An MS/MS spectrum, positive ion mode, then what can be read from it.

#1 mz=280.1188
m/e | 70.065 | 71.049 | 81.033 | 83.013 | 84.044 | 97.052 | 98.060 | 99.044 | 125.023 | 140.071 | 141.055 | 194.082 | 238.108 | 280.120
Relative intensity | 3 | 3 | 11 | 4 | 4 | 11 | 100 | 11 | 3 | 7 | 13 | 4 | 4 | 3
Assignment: Best ion formula, uncertain: C14H18NO5+. Estimated probability 0.63. Eluted at 4.6 min.

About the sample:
Sample origin: Burkholderia
MS platform: Orbitrap ID-X
Sample: extract: XAD resin; method: Orbitrap ID-X LC-MS/MS
Project: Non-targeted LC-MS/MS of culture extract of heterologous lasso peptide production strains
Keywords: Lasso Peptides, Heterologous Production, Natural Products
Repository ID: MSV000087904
